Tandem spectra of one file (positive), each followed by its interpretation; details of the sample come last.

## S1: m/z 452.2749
81.0704 [17] (C6H9+)
83.0861 [11] (C6H11+)
93.0703 [17] (C7H9+)
95.0860 [20] (C7H11+)
107.0859 [15] (C8H11+)
109.1016 [16] (C8H13+)
121.1013 [15]
125.0963 [11]
311.2577 [100] (C19H35O3+)
312.2610 [27]
Call: lysophosphatidylethanolamine; LPE 16:1; C21H42NO7P; [M+H]+. Observed at 297 s.

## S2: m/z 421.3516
85.1017 [26] (C6H13+)
89.0602 [100]
90.0635 [5]
133.0859 [52]
152.9945 [5]
162.9788 [5]
177.1120 [9]
180.9895 [27]
195.1224 [5] (C8H19O5+)
239.1486 [16] (C10H23O6+)
Call: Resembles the [M+H]+ spectrum of Laureth-5 (CCCCCCCCCCCCOCCOCCOCCOCCOCCO, m/z 407.3367); the precursor differs by +CH2. 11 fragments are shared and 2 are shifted. So [M+H]+ of C23H48O6. Treat the relationship as a lead only. Observed at 336 s.

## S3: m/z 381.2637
81.0704 [8] (C6H9+)
93.0703 [8] (C7H9+)
95.0859 [11] (C7H11+)
99.0445 [8] (C5H7O2+)
107.0859 [9] (C8H11+)
109.1015 [25] (C8H13+)
123.0806 [7]
125.0962 [16]
173.1194 [7]
381.2618 [100] (precursor)
Call: Ion formula probably C22H37O5+. (p = 0.64). Observed at 287 s.

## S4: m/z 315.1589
105.0701 [4] (C8H9+)
107.0494 [100] (C7H7O+)
108.0527 [9]
133.0647 [64] (C9H9O+)
134.0681 [7]
149.0596 [11]
155.1064 [3]
177.0908 [5]
191.1064 [5]
281.1741 [4]
Call: Tentative: Platyphyllonol (C19H22O4, [M+H]+), O=C(CCc1ccc(O)cc1)CC(O)CCc1ccc(O)cc1, or a close isomer. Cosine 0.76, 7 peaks. Observed at 205 s.

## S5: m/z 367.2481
81.0704 [58] (C6H9+)
93.0703 [44] (C7H9+)
95.0859 [72] (C7H11+)
99.0808 [41]
107.0858 [52] (C8H11+)
109.1015 [53] (C8H13+)
123.0806 [54]
125.0962 [73]
293.2105 [100] (C18H29O3+ (loss of C3H6O2))
367.2534 [58]
Call: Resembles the [M+H-H2O]+ spectrum of FA 18:2;O3 (m/z 311.2217); the precursor differs by +C3H4O. 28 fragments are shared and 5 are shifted. Ion formula C21H35O5+. The scaffold is a hypothesis. Observed at 298 s.

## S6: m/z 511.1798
85.0289 [3]
137.0596 [3]
151.0752 [3]
155.0702 [3]
163.0754 [3]
181.0494 [100] (C9H9O4+)
182.0528 [12]
199.0597 [4]
259.0962 [4] (C15H15O4+)
267.1563 [10]
Call: Ion formula C24H31O12+; adduct and structure open. Likely class: Tannins. (p = 0.96). Observed at 157 s.

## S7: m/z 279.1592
81.0707 [3]
99.0450 [5] (C5H7O2+)
107.0501 [5] (C7H7O+)
109.0659 [4]
135.0810 [5]
149.0232 [100] (C8H5O3+)
150.0285 [13]
167.0354 [5]
211.0773 [5]
225.0924 [4]
Call: Ion C16H23O4+, likely [M+H]+ of C16H22O4; structure open. (p = 0.92). Observed at 11 s.
Ranked candidates for C16H22O4 [M+H]+: 18% Diisobutyl phthalate, CC(C)COC(=O)c1ccccc1C(=O)OCC(C)C | 9% Dibutyl phthalate, CCCCOC(=O)c1ccccc1C(=O)OCCCC | 7% Octyl hydrogen phthalate, CCCCCCCCOC(=O)c1ccccc1C(=O)O | 66% other

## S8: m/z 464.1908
89.0602 [15] (C4H9O2+)
105.0339 [13] (C7H5O+)
125.0963 [10]
149.0234 [46] (C8H5O3+)
149.0597 [100] (C9H9O2+)
150.0631 [11]
193.0859 [21] (C11H13O3+)
227.1274 [10] (C12H19O4+)
241.1429 [11] (C13H21O4+)
429.2368 [14]
Call: Ion C23H30NO9+, likely [M+NH4]+ of C23H26O9; structure open. (p = 0.94). Observed at 258 s.

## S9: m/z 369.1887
85.0289 [9] (C4H5O2+)
89.0601 [8] (C4H9O2+)
95.0859 [16] (C7H11+)
123.0804 [9]
149.0960 [23]
189.1272 [25] (C13H17O+)
191.1431 [7] (C13H19O+)
207.1377 [26] (C13H19O2+)
351.1830 [12]
369.1933 [100] (precursor)
Call: Ion formula probably C19H29O7+. Another ion of the same compound would help confirm this. (p = 0.65). Observed at 119 s.

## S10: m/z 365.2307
81.0704 [7] (C6H9+)
93.0703 [8] (C7H9+)
95.0859 [12] (C7H11+)
99.0444 [10] (C5H7O2+)
107.0859 [11] (C8H11+)
109.0651 [7] (C7H9O+)
121.1012 [7]
123.0804 [9]
135.0205 [8]
365.2303 [100] (precursor)
Call: Ion formula probably C21H33O5+. (p = 0.81). Observed at 275 s.

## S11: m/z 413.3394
81.0705 [38] (C6H9+)
95.0859 [28] (C7H11+)
97.1017 [16] (C7H13+)
107.0858 [18] (C8H11+)
109.1013 [20] (C8H13+)
119.0856 [100] (C9H11+)
121.1013 [23]
135.1167 [47] (C10H15+)
163.1478 [18] (C12H19+)
275.2728 [46] (C20H35+)
Call: Ion formula C28H45O2+; adduct and structure open. (p = 0.96). Observed at 361 s.

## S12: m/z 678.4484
89.0602 [100]
95.0859 [48] (C7H11+)
107.0858 [48] (C8H11+)
109.1014 [64] (C8H13+)
125.0962 [76]
133.0873 [63]
184.0732 [55] (C5H15NO4P+)
189.1120 [57] (C9H17O4+)
227.1272 [93] (C12H19O4+)
365.1357 [54]
Call: Level 3: PC O-30:7 | C38H64NO7P | [M+H]+. Observed at 323 s.

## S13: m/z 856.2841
151.0389 [36] (C8H7O3+)
169.0493 [5] (C8H9O4+)
181.0493 [100] (C9H9O4+)
182.0527 [10]
185.0807 [9] (C9H13O4+)
199.0598 [7] (C9H11O5+)
295.0804 [4]
313.0912 [4]
325.0913 [6] (C15H17O8+)
343.1018 [5] (C15H19O9+)
Call: Ion C38H50NO21+, likely [M+NH4]+ of C38H46O21; structure open. (p = 0.98). Observed at 173 s.
Ranked candidates for C38H46O21 [M+NH4]+: 11% COc1cc(C(=O)OCC2OC(Oc3cc(OC)c(OC)c(OC)c3)C(O)C(O)C2O)ccc1OC1OC(COC(=O)c2cc(OC)c(O)c(OC)c2)C(O)C(O)C1O (in silico) | 89% other

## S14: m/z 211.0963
95.0861 [27] (C7H11+)
99.0444 [31] (C5H7O2+)
105.0338 [54] (C7H5O+)
107.0857 [22] (C8H11+)
109.0663 [19]
109.1015 [29] (C8H13+)
135.1170 [20]
149.0597 [100] (C9H9O2+ (loss of C2H6O2))
153.0906 [25]
167.0723 [28]
Call: Ion C11H15O4+, likely [M+H]+ of C11H14O4; structure open. (p = 0.95). Observed at 10 s.
Ranked candidates for C11H14O4 [M+H]+: 37% 2-(2-Hydroxyethoxy)ethyl benzoate, O=C(OCCOCCO)c1ccccc1 | 63% other

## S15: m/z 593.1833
123.0442 [4] (C7H7O2+)
137.0597 [28] (C8H9O2+)
181.0493 [3] (C9H9O4+)
189.0521 [9] (C9H10NaO3+)
249.1117 [5] (C14H17O4+)
250.0806 [10] (C11H15NaO5+•)
251.0886 [10] (C11H16NaO5+)
309.1350 [6] (C16H21O6+)
365.0839 [6] (C15H18NaO9+)
593.1808 [100] (precursor)
Call: Ion C26H34NaO14+, likely [M+Na]+ of C26H34O14; structure open. (p = 0.92). Observed at 138 s.

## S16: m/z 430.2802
99.0444 [100] (C5H7O2+)
107.0857 [38] (C8H11+)
109.0650 [60] (C7H9O+)
123.0805 [72]
125.0960 [62]
127.0753 [38] (C7H11O2+)
165.0909 [57] (C10H13O2+)
183.1014 [60] (C10H15O3+)
227.1270 [64] (C12H19O4+)
349.2001 [58] (C20H29O5+ (loss of C2H11NO2))
Call: Ion formula C22H40NO7+; adduct and structure open. (p = 0.98). Observed at 200 s.

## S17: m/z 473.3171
95.0495 [2]
249.0672 [27] (C13H14O3P+)
250.0706 [4]
305.1296 [50] (C17H22O3P+)
306.1332 [10]
361.1923 [100] (C21H30O3P+)
362.1956 [27]
417.2549 [33] (C25H38O3P+ (loss of C4H8))
418.2580 [12]
473.3156 [8] (precursor)
Call: Ion C29H46O3P+, likely [M+H]+ of C29H45O3P; structure open. (p = 0.94). Observed at 364 s.
Ranked candidates for C29H45O3P [M+H]+: 25% CC(C)(C)c1ccc(OP(C)(=O)Oc2ccc(C(C)(C)C)cc2C(C)(C)C)c(C(C)(C)C)c1 | 14% bis(2,4-ditert-butylphenyl) methyl phosphite, COP(Oc1ccc(C(C)(C)C)cc1C(C)(C)C)Oc1ccc(C(C)(C)C)cc1C(C)(C)C | 11% Cc1cc(C(C)(C)C)c(OP(O)Oc2ccc(C(C)(C)C)cc2C(C)(C)C)c(C(C)(C)C)c1 | 50% other

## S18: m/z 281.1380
83.0497 [12] (C5H7O+)
85.0289 [11] (C4H5O2+)
95.0859 [11] (C7H11+)
107.0858 [52] (C8H11+)
111.0443 [10] (C6H7O2+)
119.0857 [11] (C9H11+)
129.0546 [10] (C6H9O3+)
135.0804 [100]
136.0838 [13]
147.0650 [9] (C6H11O4+)
Call: Ion formula C15H21O5+; adduct and structure open. (p = 0.99). Observed at 294 s.
Ranked candidates for C15H22O6 [M+H-H2O]+: 9% Cc1ccc(C2OC(CO)C(O)C(C(O)CO)O2)cc1C | 5% Cc1ccc(C2OCC(O)C(C(O)C(O)CO)O2)c(C)c1 | 86% other

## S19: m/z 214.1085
132.0555 [35] (C7H6N3+ (loss of C4H6N2))
133.0648 [30]
134.0712 [29] (C7H8N3+ (loss of C4H4N2))
173.0820 [97] (C9H9N4+ (loss of C2H3N))
174.0780 [16] (C8H8N5+ (loss of C3H4))
174.0900 [100] (C9H10N4+•)
175.0976 [35] (C9H11N4+ (loss of C2HN))
187.0972 [15] (C10H11N4+ (loss of HCN))
192.0217 [15]
214.1086 [44] (precursor)
Call: Ion formula C11H12N5+; adduct and structure open. (p = 0.96). Observed at 459 s.

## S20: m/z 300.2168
81.0704 [71] (C6H9+)
93.0703 [58] (C7H9+)
95.0860 [100] (C7H11+)
97.0651 [61] (C6H9O+)
99.0808 [62] (C6H11O+)
107.0858 [60] (C8H11+)
109.1014 [66] (C8H13+)
111.0808 [53] (C7H11O+)
125.0964 [56]
241.0855 [55]
Call: Ion formula C16H30NO4+; adduct and structure open. (p = 0.99). Observed at 256 s.

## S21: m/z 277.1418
81.0704 [14] (C6H9+)
91.0546 [18] (C7H7+)
93.0703 [17] (C7H9+)
95.0859 [18] (C7H11+)
105.0702 [20] (C8H9+)
107.0858 [19] (C8H11+)
117.0700 [15] (C9H9+)
121.1013 [20]
233.1336 [19]
277.1410 [100] (precursor)
Call: Ion formula C14H22NaO4+; adduct and structure open. Another ion of the same compound would help confirm this. (p = 0.90). Observed at 255 s.

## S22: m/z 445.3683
81.0704 [55] (C6H9+)
89.0601 [76]
95.0859 [63] (C7H11+)
109.1013 [51] (C8H13+)
123.0805 [100]
151.0755 [42] (C9H11O2+)
151.0982 [52]
169.0855 [41] (C9H13O3+)
291.2679 [86] (C20H35O+)
427.3573 [92] (C29H47O2+ (loss of H2O))
Call: Ion formula C29H49O3+; adduct and structure open. (p = 0.94). Observed at 360 s.

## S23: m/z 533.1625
107.0858 [3] (C8H11+)
133.1012 [26]
135.0804 [3]
137.0960 [12] (C9H13O+)
149.1325 [3] (C11H17+)
191.1429 [14] (C13H19O+)
209.1533 [9] (C13H21O2+)
272.1085 [6]
365.0829 [4] (C15H18NaO9+)
533.1624 [100] (precursor)
Call: Ion C24H30NaO12+, likely [M+Na]+ of C24H30O12; structure open. (p = 0.95). Observed at 157 s.

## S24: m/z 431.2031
81.0340 [3]
83.0497 [2]
105.0702 [3]
107.0858 [3]
111.0443 [4]
129.0547 [3]
133.0648 [100] (C9H9O+)
134.0681 [11]
151.0752 [3]
297.1328 [5] (C15H21O6+)
Call: Ion C24H31O7+, likely [M+H]+ of C24H30O7; structure open. (p = 0.92). Observed at 279 s.

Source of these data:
Listed for the study as a whole: Homo sapiens, environmental samples
MS platform: Orbitrap (Q-Exactive)
Preparation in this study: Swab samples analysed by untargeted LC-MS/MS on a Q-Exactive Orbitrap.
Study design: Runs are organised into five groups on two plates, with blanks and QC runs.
Material: swab
MassIVE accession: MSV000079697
